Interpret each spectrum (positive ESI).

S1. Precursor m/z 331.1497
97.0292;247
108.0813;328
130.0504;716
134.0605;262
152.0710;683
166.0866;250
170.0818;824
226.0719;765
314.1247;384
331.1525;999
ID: The ion is C14H23N2O7+. Estimated probability 0.98. RT = 3.1 min.
Peak assignments: m/z 331.1525 C14H23N2O7+ (precursor) | m/z 314.1247 C14H20NO7+ loss of NH3 | m/z 226.0719 C10H12NO5+ loss of C4H11NO2 | m/z 170.0818 C8H12NO3+ loss of C6H11NO4 | m/z 166.0866 C9H12NO2+ loss of C5H11NO5 | m/z 152.0710 C8H10NO2+ loss of C6H13NO5 | m/z 134.0605 C8H8NO+ loss of C6H15NO6 | m/z 130.0504 C5H8NO3+ | m/z 108.0813 C7H10N+ | m/z 97.0292 C5H5O2+

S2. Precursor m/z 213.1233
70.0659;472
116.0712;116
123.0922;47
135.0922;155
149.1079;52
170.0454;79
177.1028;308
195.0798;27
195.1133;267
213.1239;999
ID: The ion is C10H17N2O3+. Estimated probability 0.99. RT = 3.4 min.
Peak assignments: m/z 213.1239 C10H17N2O3+ (precursor) | m/z 195.1133 C10H15N2O2+ loss of H2O | m/z 177.1028 C10H13N2O+ loss of 2 H2O | m/z 149.1079 C9H13N2+ loss of CH2O2 + H2O | m/z 135.0922 C8H11N2+ loss of C2H6O3 | m/z 123.0922 C7H11N2+ loss of C3H6O3 | m/z 116.0712 C5H10NO2+ loss of C5H7NO | m/z 70.0659 C4H8N+ loss of C6H9NO3

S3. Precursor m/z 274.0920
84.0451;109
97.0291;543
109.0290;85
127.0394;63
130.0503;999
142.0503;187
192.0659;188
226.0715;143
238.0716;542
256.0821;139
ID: The ion is C11H16NO7+. Likely class: Carboxylic acids and derivatives. Estimated probability 0.99. RT = 3.3 min.
Peak assignments: m/z 256.0821 C11H14NO6+ loss of H2O | m/z 238.0716 C11H12NO5+ loss of 2 H2O | m/z 226.0715 C10H12NO5+ loss of CH4O2 | m/z 192.0659 C10H10NO3+ loss of CH6O4 | m/z 142.0503 C6H8NO3+ loss of C5H8O4 | m/z 130.0503 C5H8NO3+ loss of C6H8O4 | m/z 127.0394 C6H7O3+ loss of C5H9NO4 | m/z 109.0290 C6H5O2+ loss of C5H11NO5 | m/z 97.0291 C5H5O2+ loss of C6H11NO5 | m/z 84.0451 C4H6NO+ loss of C7H10O6
Chance of each structure for C11H17NO8 [M+H-H2O]+: N-Fructosyl pyroglutamate, O=C(O)C1CCC(=O)N1CC1(O)OC(CO)C(O)C1O, p=0.12 | O=C(O)C1CCC(=O)N1CC1(O)OCC(O)C(O)C1O, p=0.07 | O=C(CN1C(=O)CCC1C(=O)O)C(O)C(O)C(O)CO, p=0.04 | none of these, p=0.77

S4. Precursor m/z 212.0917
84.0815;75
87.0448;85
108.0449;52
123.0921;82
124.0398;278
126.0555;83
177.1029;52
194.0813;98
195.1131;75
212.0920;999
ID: The ion is C10H14NO4+. Estimated probability 1.00. RT = 3.1 min.
Peak assignments: m/z 212.0920 C10H14NO4+ (precursor) | m/z 194.0813 C10H12NO3+ loss of H2O | m/z 126.0555 C6H8NO2+ loss of C4H6O2 | m/z 124.0398 C6H6NO2+ loss of C4H8O2 | m/z 108.0449 C6H6NO+ loss of C4H8O3 | m/z 87.0448 C4H7O2+ loss of C6H7NO2 | m/z 84.0815 C5H10N+ loss of C5H4O4

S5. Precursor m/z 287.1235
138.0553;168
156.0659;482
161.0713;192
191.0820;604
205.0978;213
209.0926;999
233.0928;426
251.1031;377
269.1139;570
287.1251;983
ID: The ion is C12H19N2O6+. Likely class: Diazines. Estimated probability 1.00. RT = 3.1 min.
Peak assignments: m/z 287.1251 C12H19N2O6+ (precursor) | m/z 269.1139 C12H17N2O5+ loss of H2O | m/z 251.1031 C12H15N2O4+ loss of 2 H2O | m/z 233.0928 C12H13N2O3+ loss of 3 H2O | m/z 209.0926 C10H13N2O3+ loss of C2H6O3 | m/z 205.0978 C11H13N2O2+ loss of CH6O4 | m/z 191.0820 C10H11N2O2+ loss of C2H8O4 | m/z 161.0713 C9H9N2O+ loss of C3H10O5 | m/z 156.0659 C7H10NO3+ loss of C5H9NO3 | m/z 138.0553 C7H8NO2+ loss of C5H11NO4

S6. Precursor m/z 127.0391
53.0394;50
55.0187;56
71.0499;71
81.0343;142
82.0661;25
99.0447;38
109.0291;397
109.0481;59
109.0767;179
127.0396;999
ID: The ion is C6H7O3+. May be an in-source fragment. Estimated probability 1.00. RT = 3.5 min.
Peak assignments: m/z 127.0396 C6H7O3+ (precursor) | m/z 109.0291 C6H5O2+ loss of H2O | m/z 99.0447 C5H7O2+ loss of CO | m/z 81.0343 C5H5O+ loss of CH2O2 | m/z 71.0499 C4H7O+ loss of C2O2 | m/z 55.0187 C3H3O+ loss of C3H4O2 | m/z 53.0394 C4H5+ loss of C2H2O3

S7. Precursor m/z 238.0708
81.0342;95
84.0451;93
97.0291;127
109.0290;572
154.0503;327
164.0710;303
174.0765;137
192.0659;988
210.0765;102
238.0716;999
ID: The ion is C11H12NO5+. Likely class: Carboxylic acids and derivatives. Estimated probability 1.00. RT = 3.1 min.
Peak assignments: m/z 238.0716 C11H12NO5+ (precursor) | m/z 210.0765 C10H12NO4+ loss of CO | m/z 192.0659 C10H10NO3+ loss of CH2O2 | m/z 164.0710 C9H10NO2+ loss of C2H2O3 | m/z 154.0503 C7H8NO3+ loss of C4H4O2 | m/z 109.0290 C6H5O2+ loss of C5H7NO3 | m/z 97.0291 C5H5O2+ loss of C6H7NO3 | m/z 84.0451 C4H6NO+ loss of C7H6O4 | m/z 81.0342 C5H5O+ loss of C6H7NO4

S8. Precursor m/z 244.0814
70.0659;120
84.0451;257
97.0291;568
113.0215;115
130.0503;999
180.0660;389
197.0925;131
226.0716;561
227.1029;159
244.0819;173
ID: Likely formula C10H13NO6 ([M+H]+, ion C10H14NO6+). Likely class: Carboxylic acids and derivatives. Estimated probability 0.98. RT = 3.1 min.
Peak assignments: m/z 244.0819 C10H14NO6+ (precursor) | m/z 226.0716 C10H12NO5+ loss of H2O | m/z 180.0660 C9H10NO3+ loss of CH2O2 + H2O | m/z 130.0503 C5H8NO3+ loss of C5H6O3 | m/z 97.0291 C5H5O2+ loss of C5H9NO4 | m/z 84.0451 C4H6NO+ loss of C6H8O5 | m/z 70.0659 C4H8N+ loss of C6H6O6

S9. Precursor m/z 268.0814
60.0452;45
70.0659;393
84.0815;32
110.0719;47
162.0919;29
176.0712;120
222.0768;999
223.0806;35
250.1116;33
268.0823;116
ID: The ion is C12H14NO6+. Estimated probability 0.97. RT = 3.2 min.
Peak assignments: m/z 268.0823 C12H14NO6+ (precursor) | m/z 222.0768 C11H12NO4+ loss of CH2O2 | m/z 176.0712 C10H10NO2+ loss of C2H4O4 | m/z 70.0659 C4H8N+ loss of C8H6O6 | m/z 60.0452 C2H6NO+

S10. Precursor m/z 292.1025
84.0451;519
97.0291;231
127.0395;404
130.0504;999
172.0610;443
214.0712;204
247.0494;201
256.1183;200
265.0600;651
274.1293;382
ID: The ion is C11H18NO8+. Estimated probability 1.00. RT = 3.2 min.
Peak assignments: m/z 214.0712 C9H12NO5+ loss of C2H6O3 | m/z 172.0610 C7H10NO4+ loss of C4H8O4 | m/z 130.0504 C5H8NO3+ loss of C6H10O5 | m/z 127.0395 C6H7O3+ loss of C5H11NO5 | m/z 97.0291 C5H5O2+ loss of C6H13NO6 | m/z 84.0451 C4H6NO+

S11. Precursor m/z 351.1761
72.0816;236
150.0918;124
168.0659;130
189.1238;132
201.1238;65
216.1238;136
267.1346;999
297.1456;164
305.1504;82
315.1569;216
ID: Likely formula C14H26N2O8 ([M+H]+, ion C14H27N2O8+). Estimated probability 0.97. RT = 3.4 min.
Peak assignments: m/z 315.1569 C14H23N2O6+ loss of 2 H2O | m/z 297.1456 C14H21N2O5+ loss of 3 H2O | m/z 267.1346 C13H19N2O4+ loss of CH8O4 | m/z 216.1238 C10H18NO4+ loss of C4H9NO4 | m/z 201.1238 C9H17N2O3+ loss of C5H10O5 | m/z 189.1238 C8H17N2O3+ loss of C6H10O5 | m/z 168.0659 C8H10NO3+ loss of C6H17NO5 | m/z 150.0918 C9H12NO+ | m/z 72.0816 C4H10N+

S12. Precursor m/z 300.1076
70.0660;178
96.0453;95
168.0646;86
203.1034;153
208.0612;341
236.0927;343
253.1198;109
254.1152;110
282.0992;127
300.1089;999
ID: Ion C13H18NO7+; neutral C13H17NO7, RDBE 6; structure open. RT = 3.0 min.
Peak assignments: m/z 300.1089 C13H18NO7+ (precursor) | m/z 282.0992 C13H16NO6+ loss of H2O | m/z 236.0927 C12H14NO4+ loss of CH2O2 + H2O | m/z 208.0612 C10H10NO4+ loss of C3H8O3 | m/z 96.0453 C5H6NO+ | m/z 70.0660 C4H8N+

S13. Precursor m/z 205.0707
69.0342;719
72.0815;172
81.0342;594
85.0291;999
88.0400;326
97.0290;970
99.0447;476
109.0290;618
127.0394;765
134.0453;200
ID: The ion is C8H13O6+. Estimated probability 1.00. RT = 3.1 min.
Peak assignments: m/z 127.0394 C6H7O3+ loss of C2H6O3 | m/z 109.0290 C6H5O2+ loss of C2H8O4 | m/z 99.0447 C5H7O2+ loss of C3H6O4 | m/z 97.0290 C5H5O2+ loss of C3H8O4 | m/z 85.0291 C4H5O2+ loss of C4H8O4 | m/z 81.0342 C5H5O+ loss of C3H8O5 | m/z 69.0342 C4H5O+ loss of C4H8O5

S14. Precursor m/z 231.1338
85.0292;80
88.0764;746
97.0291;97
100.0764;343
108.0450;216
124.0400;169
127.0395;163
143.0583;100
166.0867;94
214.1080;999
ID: The ion is C10H19N2O4+. Estimated probability 0.99. RT = 3.3 min.
Peak assignments: m/z 214.1080 C10H16NO4+ loss of NH3 | m/z 166.0867 C9H12NO2+ loss of CH7NO2 | m/z 127.0395 C6H7O3+ loss of C4H12N2O | m/z 124.0400 C6H6NO2+ loss of C4H13NO2 | m/z 108.0450 C6H6NO+ loss of C4H13NO3 | m/z 100.0764 C5H10NO+ loss of C5H9NO3 | m/z 97.0291 C5H5O2+ loss of C5H14N2O2 | m/z 88.0764 C4H10NO+ loss of C6H9NO3 | m/z 85.0292 C4H5O2+ loss of C6H14N2O2

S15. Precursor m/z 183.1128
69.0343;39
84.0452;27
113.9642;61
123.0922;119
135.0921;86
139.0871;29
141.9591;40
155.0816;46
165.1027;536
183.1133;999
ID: Likely formula C9H14N2O2 ([M+H]+, ion C9H15N2O2+). Estimated probability 0.75. RT = 3.4 min.
Peak assignments: m/z 183.1133 C9H15N2O2+ (precursor) | m/z 165.1027 C9H13N2O+ loss of H2O | m/z 155.0816 C7H11N2O2+ loss of C2H4 | m/z 139.0871 C7H11N2O+ loss of C2H4O | m/z 135.0921 C8H11N2+ loss of CH4O2 | m/z 123.0922 C7H11N2+ loss of C2H4O2 | m/z 84.0452 C4H6NO+ loss of C5H9NO | m/z 69.0343 C4H5O+ loss of C5H10N2O

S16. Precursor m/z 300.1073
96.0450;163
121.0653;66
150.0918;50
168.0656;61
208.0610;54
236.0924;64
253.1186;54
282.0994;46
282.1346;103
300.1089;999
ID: The ion is C13H18NO7+. Estimated probability 1.00. RT = 3.4 min.
Peak assignments: m/z 300.1089 C13H18NO7+ (precursor) | m/z 282.0994 C13H16NO6+ loss of H2O | m/z 236.0924 C12H14NO4+ loss of CH2O2 + H2O | m/z 208.0610 C10H10NO4+ loss of C3H8O3 | m/z 168.0656 C8H10NO3+ loss of C5H8O4 | m/z 150.0918 C9H12NO+ loss of C4H6O6 | m/z 121.0653 C8H9O+ loss of C5H9NO6 | m/z 96.0450 C5H6NO+

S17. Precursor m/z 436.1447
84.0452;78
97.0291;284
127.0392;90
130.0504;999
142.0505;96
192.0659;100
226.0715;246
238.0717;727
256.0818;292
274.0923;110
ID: The ion is C17H26NO12+. Estimated probability 0.94. RT = 3.6 min.
Peak assignments: m/z 274.0923 C11H16NO7+ loss of C6H10O5 | m/z 256.0818 C11H14NO6+ loss of C6H12O6 | m/z 238.0717 C11H12NO5+ loss of C6H14O7 | m/z 226.0715 C10H12NO5+ | m/z 192.0659 C10H10NO3+ | m/z 142.0505 C6H8NO3+ | m/z 130.0504 C5H8NO3+ | m/z 127.0392 C6H7O3+ | m/z 97.0291 C5H5O2+ | m/z 84.0452 C4H6NO+

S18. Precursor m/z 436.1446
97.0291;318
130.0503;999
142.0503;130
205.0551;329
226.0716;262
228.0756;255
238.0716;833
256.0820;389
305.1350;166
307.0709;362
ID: The ion is C17H26NO12+. Estimated probability 0.94. RT = 3.2 min.
Peak assignments: m/z 307.0709 C14H13NO7+• | m/z 256.0820 C11H14NO6+ loss of C6H12O6 | m/z 238.0716 C11H12NO5+ loss of C6H14O7 | m/z 226.0716 C10H12NO5+ | m/z 142.0503 C6H8NO3+ | m/z 130.0503 C5H8NO3+ | m/z 97.0291 C5H5O2+

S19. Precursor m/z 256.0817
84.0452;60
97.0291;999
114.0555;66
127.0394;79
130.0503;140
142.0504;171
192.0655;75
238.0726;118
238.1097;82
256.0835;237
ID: The ion is C11H14NO6+. Likely class: Carboxylic acids and derivatives. Estimated probability 0.99. RT = 3.5 min.
Peak assignments: m/z 256.0835 C11H14NO6+ (precursor) | m/z 238.0726 C11H12NO5+ loss of H2O | m/z 192.0655 C10H10NO3+ loss of CH2O2 + H2O | m/z 142.0504 C6H8NO3+ loss of C5H6O3 | m/z 130.0503 C5H8NO3+ loss of C6H6O3 | m/z 127.0394 C6H7O3+ loss of C5H7NO3 | m/z 114.0555 C5H8NO2+ loss of C6H6O4 | m/z 97.0291 C5H5O2+ loss of C6H9NO4 | m/z 84.0452 C4H6NO+ loss of C7H8O5

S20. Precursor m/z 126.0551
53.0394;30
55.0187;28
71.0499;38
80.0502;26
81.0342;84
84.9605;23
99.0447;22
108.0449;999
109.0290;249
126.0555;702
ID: The ion is C6H8NO2+. Estimated probability 0.99. RT = 3.7 min.
Peak assignments: m/z 126.0555 C6H8NO2+ (precursor) | m/z 109.0290 C6H5O2+ loss of NH3 | m/z 108.0449 C6H6NO+ loss of H2O | m/z 81.0342 C5H5O+ loss of CH3NO

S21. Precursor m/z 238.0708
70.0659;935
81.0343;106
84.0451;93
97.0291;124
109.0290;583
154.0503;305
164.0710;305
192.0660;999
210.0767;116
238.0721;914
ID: The ion is C11H12NO5+. Estimated probability 1.00. RT = 3.5 min.
Peak assignments: m/z 238.0721 C11H12NO5+ (precursor) | m/z 210.0767 C10H12NO4+ loss of CO | m/z 192.0660 C10H10NO3+ loss of CH2O2 | m/z 164.0710 C9H10NO2+ loss of C2H2O3 | m/z 154.0503 C7H8NO3+ loss of C4H4O2 | m/z 109.0290 C6H5O2+ loss of C5H7NO3 | m/z 97.0291 C5H5O2+ loss of C6H7NO3 | m/z 84.0451 C4H6NO+ loss of C7H6O4 | m/z 81.0343 C5H5O+ loss of C6H7NO4 | m/z 70.0659 C4H8N+ loss of C7H4O5

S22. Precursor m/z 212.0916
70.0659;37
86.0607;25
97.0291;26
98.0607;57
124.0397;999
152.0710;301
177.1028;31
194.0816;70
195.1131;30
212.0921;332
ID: The ion is C10H14NO4+. Estimated probability 1.00. RT = 3.6 min.
Peak assignments: m/z 212.0921 C10H14NO4+ (precursor) | m/z 194.0816 C10H12NO3+ loss of H2O | m/z 152.0710 C8H10NO2+ loss of C2H4O2 | m/z 124.0397 C6H6NO2+ loss of C4H8O2 | m/z 98.0607 C5H8NO+ loss of C5H6O3

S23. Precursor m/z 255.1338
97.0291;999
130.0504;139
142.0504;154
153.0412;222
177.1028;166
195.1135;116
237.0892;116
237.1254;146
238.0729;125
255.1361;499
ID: The ion is C12H19N2O4+. Estimated probability 0.97. RT = 3.3 min.
Peak assignments: m/z 255.1361 C12H19N2O4+ (precursor) | m/z 237.1254 C12H17N2O3+ loss of H2O | m/z 195.1135 C10H15N2O2+ loss of C2H4O2 | m/z 177.1028 C10H13N2O+ loss of C2H6O3 | m/z 142.0504 C6H8NO3+ loss of C6H11NO | m/z 130.0504 C5H8NO3+ loss of C7H11NO | m/z 97.0291 C5H5O2+ loss of C7H14N2O2

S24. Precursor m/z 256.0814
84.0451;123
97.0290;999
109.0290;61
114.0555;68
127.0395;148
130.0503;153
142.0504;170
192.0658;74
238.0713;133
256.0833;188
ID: The ion is C11H14NO6+. Likely class: Carboxylic acids and derivatives. Estimated probability 0.99. RT = 3.1 min.
Peak assignments: m/z 256.0833 C11H14NO6+ (precursor) | m/z 238.0713 C11H12NO5+ loss of H2O | m/z 192.0658 C10H10NO3+ loss of CH2O2 + H2O | m/z 142.0504 C6H8NO3+ loss of C5H6O3 | m/z 130.0503 C5H8NO3+ loss of C6H6O3 | m/z 127.0395 C6H7O3+ loss of C5H7NO3 | m/z 114.0555 C5H8NO2+ loss of C6H6O4 | m/z 109.0290 C6H5O2+ loss of C5H9NO4 | m/z 97.0290 C5H5O2+ loss of C6H9NO4 | m/z 84.0451 C4H6NO+ loss of C7H8O5

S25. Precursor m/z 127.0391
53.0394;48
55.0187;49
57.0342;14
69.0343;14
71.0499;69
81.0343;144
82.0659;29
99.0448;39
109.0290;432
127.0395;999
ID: The ion is C6H7O3+. Estimated probability 1.00. RT = 3.1 min.
Peak assignments: m/z 127.0395 C6H7O3+ (precursor) | m/z 109.0290 C6H5O2+ loss of H2O | m/z 99.0448 C5H7O2+ loss of CO | m/z 81.0343 C5H5O+ loss of CH2O2 | m/z 71.0499 C4H7O+ loss of C2O2 | m/z 55.0187 C3H3O+ loss of C3H4O2 | m/z 53.0394 C4H5+ loss of C2H2O3

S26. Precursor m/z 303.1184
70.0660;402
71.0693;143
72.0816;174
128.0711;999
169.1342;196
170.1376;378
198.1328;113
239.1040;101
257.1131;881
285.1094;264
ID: The ion is C12H19N2O7+. Estimated probability 1.00. RT = 3.0 min.
Peak assignments: m/z 285.1094 C12H17N2O6+ loss of H2O | m/z 239.1040 C11H15N2O4+ loss of CH2O2 + H2O | m/z 169.1342 C9H17N2O+ loss of C3H2O6 | m/z 128.0711 C6H10NO2+ loss of C6H9NO5 | m/z 72.0816 C4H10N+ | m/z 70.0660 C4H8N+

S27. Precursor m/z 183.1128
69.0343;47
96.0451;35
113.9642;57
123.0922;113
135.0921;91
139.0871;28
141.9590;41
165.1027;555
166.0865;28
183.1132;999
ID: The ion is C9H15N2O2+. Estimated probability 0.97. RT = 3.0 min.
Peak assignments: m/z 183.1132 C9H15N2O2+ (precursor) | m/z 166.0865 C9H12NO2+ loss of NH3 | m/z 165.1027 C9H13N2O+ loss of H2O | m/z 139.0871 C7H11N2O+ loss of C2H4O | m/z 135.0921 C8H11N2+ loss of CH4O2 | m/z 123.0922 C7H11N2+ loss of C2H4O2 | m/z 96.0451 C5H6NO+ loss of C4H9NO | m/z 69.0343 C4H5O+ loss of C5H10N2O

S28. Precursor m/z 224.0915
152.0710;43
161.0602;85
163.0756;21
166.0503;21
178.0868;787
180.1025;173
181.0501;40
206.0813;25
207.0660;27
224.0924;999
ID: The ion is C11H14NO4+. Estimated probability 1.00. RT = 3.6 min.
Peak assignments: m/z 224.0924 C11H14NO4+ (precursor) | m/z 181.0501 C9H9O4+ loss of C2H5N | m/z 180.1025 C10H14NO2+ loss of CO2 | m/z 178.0868 C10H12NO2+ loss of CH2O2 | m/z 161.0602 C10H9O2+ loss of CH5NO2 | m/z 152.0710 C8H10NO2+ loss of C3H4O2

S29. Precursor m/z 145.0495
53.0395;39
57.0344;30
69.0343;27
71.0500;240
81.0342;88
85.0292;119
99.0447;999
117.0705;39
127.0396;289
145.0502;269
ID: The ion is C6H9O4+. Estimated probability 1.00. RT = 3.5 min.
Peak assignments: m/z 145.0502 C6H9O4+ (precursor) | m/z 127.0396 C6H7O3+ loss of H2O | m/z 99.0447 C5H7O2+ loss of CH2O2 | m/z 85.0292 C4H5O2+ loss of C2H4O2 | m/z 81.0342 C5H5O+ loss of CH2O2 + H2O | m/z 71.0500 C4H7O+ loss of C2H2O3

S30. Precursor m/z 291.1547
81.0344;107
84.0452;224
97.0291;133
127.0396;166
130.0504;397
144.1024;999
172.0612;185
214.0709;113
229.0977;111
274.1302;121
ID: The ion is C12H23N2O6+. Likely class: Carboxylic acids and derivatives. Estimated probability 0.97. RT = 3.3 min.
Peak assignments: m/z 274.1302 C12H20NO6+ loss of NH3 | m/z 172.0612 C7H10NO4+ loss of C5H13NO2 | m/z 144.1024 C7H14NO2+ loss of C5H9NO4 | m/z 130.0504 C5H8NO3+ loss of C7H15NO3 | m/z 127.0396 C6H7O3+ loss of C6H16N2O3 | m/z 97.0291 C5H5O2+ loss of C7H18N2O4 | m/z 84.0452 C4H6NO+ | m/z 81.0344 C5H5O+

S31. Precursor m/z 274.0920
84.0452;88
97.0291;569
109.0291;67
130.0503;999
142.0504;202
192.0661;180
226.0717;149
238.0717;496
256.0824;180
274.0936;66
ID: The ion is C11H16NO7+. Likely class: Carboxylic acids and derivatives. Estimated probability 0.99. RT = 3.7 min.
Peak assignments: m/z 274.0936 C11H16NO7+ (precursor) | m/z 256.0824 C11H14NO6+ loss of H2O | m/z 238.0717 C11H12NO5+ loss of 2 H2O | m/z 226.0717 C10H12NO5+ loss of CH4O2 | m/z 192.0661 C10H10NO3+ loss of CH6O4 | m/z 142.0504 C6H8NO3+ loss of C5H8O4 | m/z 130.0503 C5H8NO3+ loss of C6H8O4 | m/z 109.0291 C6H5O2+ loss of C5H11NO5 | m/z 97.0291 C5H5O2+ loss of C6H11NO5 | m/z 84.0452 C4H6NO+ loss of C7H10O6
Chance of each structure for C11H17NO8 [M+H-H2O]+: N-Fructosyl pyroglutamate, O=C(O)C1CCC(=O)N1CC1(O)OC(CO)C(O)C1O, p=0.12 | O=C(O)C1CCC(=O)N1CC1(O)OCC(O)C(O)C1O, p=0.07 | O=C(CN1C(=O)CCC1C(=O)O)C(O)C(O)C(O)CO, p=0.04 | none of these, p=0.77

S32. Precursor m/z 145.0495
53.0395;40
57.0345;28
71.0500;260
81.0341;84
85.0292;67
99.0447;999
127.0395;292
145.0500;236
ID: The ion is C6H9O4+. Estimated probability 1.00. RT = 3.1 min.
Peak assignments: m/z 145.0500 C6H9O4+ (precursor) | m/z 127.0395 C6H7O3+ loss of H2O | m/z 99.0447 C5H7O2+ loss of CH2O2 | m/z 85.0292 C4H5O2+ loss of C2H4O2 | m/z 81.0341 C5H5O+ loss of CH2O2 + H2O | m/z 71.0500 C4H7O+ loss of C2H2O3 | m/z 53.0395 C4H5+ loss of C2H4O4

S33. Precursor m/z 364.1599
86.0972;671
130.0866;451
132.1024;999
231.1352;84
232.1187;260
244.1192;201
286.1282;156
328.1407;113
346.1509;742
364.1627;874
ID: Likely formula C15H25NO9 ([M+H]+, ion C15H26NO9+). Estimated probability 0.83. RT = 3.6 min.
Peak assignments: m/z 364.1627 C15H26NO9+ (precursor) | m/z 346.1509 C15H24NO8+ loss of H2O | m/z 328.1407 C15H22NO7+ loss of 2 H2O | m/z 244.1192 C11H18NO5+ loss of C4H8O4 | m/z 232.1187 C10H18NO5+ loss of C5H8O4 | m/z 132.1024 C6H14NO2+ | m/z 130.0866 C6H12NO2+ | m/z 86.0972 C5H12N+

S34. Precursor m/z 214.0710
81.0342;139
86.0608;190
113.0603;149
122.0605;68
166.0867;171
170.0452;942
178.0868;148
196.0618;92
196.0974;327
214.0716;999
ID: The ion is C9H12NO5+. Estimated probability 0.99. RT = 3.1 min.
Peak assignments: m/z 214.0716 C9H12NO5+ (precursor) | m/z 196.0618 C9H10NO4+ loss of H2O | m/z 170.0452 C7H8NO4+ loss of C2H4O | m/z 122.0605 C7H8NO+ loss of C2H4O4 | m/z 113.0603 C6H9O2+ loss of C3H3NO3 | m/z 86.0608 C4H8NO+ loss of C5H4O4 | m/z 81.0342 C5H5O+ loss of C4H7NO4

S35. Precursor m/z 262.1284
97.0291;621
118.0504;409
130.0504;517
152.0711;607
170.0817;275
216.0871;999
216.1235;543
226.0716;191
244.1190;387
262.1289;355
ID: The ion is C11H20NO6+. Likely class: Carboxylic acids and derivatives. Estimated probability 1.00. RT = 3.2 min.
Peak assignments: m/z 262.1289 C11H20NO6+ (precursor) | m/z 244.1190 C11H18NO5+ loss of H2O | m/z 216.1235 C10H18NO4+ loss of CH2O2 | m/z 216.0871 C9H14NO5+ loss of C2H6O | m/z 170.0817 C8H12NO3+ loss of C3H8O3 | m/z 152.0711 C8H10NO2+ loss of C3H10O4 | m/z 130.0504 C5H8NO3+ loss of C6H12O3 | m/z 118.0504 C4H8NO3+ loss of C7H12O3 | m/z 97.0291 C5H5O2+ loss of C6H15NO4

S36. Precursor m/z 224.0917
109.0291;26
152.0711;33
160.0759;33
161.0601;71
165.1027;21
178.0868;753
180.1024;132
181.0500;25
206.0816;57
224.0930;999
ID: The ion is C11H14NO4+. Estimated probability 1.00. RT = 3.3 min.
Peak assignments: m/z 224.0930 C11H14NO4+ (precursor) | m/z 206.0816 C11H12NO3+ loss of H2O | m/z 180.1024 C10H14NO2+ loss of CO2 | m/z 178.0868 C10H12NO2+ loss of CH2O2 | m/z 161.0601 C10H9O2+ loss of CH5NO2 | m/z 160.0759 C10H10NO+ loss of CH2O2 + H2O | m/z 152.0711 C8H10NO2+ loss of C3H4O2

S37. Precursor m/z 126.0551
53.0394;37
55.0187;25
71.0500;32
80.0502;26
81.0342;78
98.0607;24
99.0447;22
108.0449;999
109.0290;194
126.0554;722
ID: The ion is C6H8NO2+. May be an in-source fragment. Estimated probability 1.00. RT = 3.2 min.
Peak assignments: m/z 126.0554 C6H8NO2+ (precursor) | m/z 109.0290 C6H5O2+ loss of NH3 | m/z 108.0449 C6H6NO+ loss of H2O | m/z 81.0342 C5H5O+ loss of CH3NO

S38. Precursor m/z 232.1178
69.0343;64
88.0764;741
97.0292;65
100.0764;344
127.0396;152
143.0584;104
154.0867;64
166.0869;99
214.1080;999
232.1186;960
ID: The ion is C10H18NO5+. Estimated probability 1.00. RT = 3.3 min.
Peak assignments: m/z 232.1186 C10H18NO5+ (precursor) | m/z 214.1080 C10H16NO4+ loss of H2O | m/z 166.0869 C9H12NO2+ loss of CH6O3 | m/z 154.0867 C8H12NO2+ loss of C2H6O3 | m/z 127.0396 C6H7O3+ loss of C4H11NO2 | m/z 100.0764 C5H10NO+ loss of C5H8O4 | m/z 97.0292 C5H5O2+ loss of C5H13NO3 | m/z 88.0764 C4H10NO+ loss of C6H8O4 | m/z 69.0343 C4H5O+ loss of C6H13NO4

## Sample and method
Source given for the study: cereal vinegar sediment (food)
Instrument: Q Exactive HF-X
Sample: extract: 80% methanol; material: cereal vinegar sediment; method: positive mode, HSS T3, Q Exactive HF-X
Project: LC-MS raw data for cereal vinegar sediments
Tags: cereal vinegar sediment, LC-MS
Accession: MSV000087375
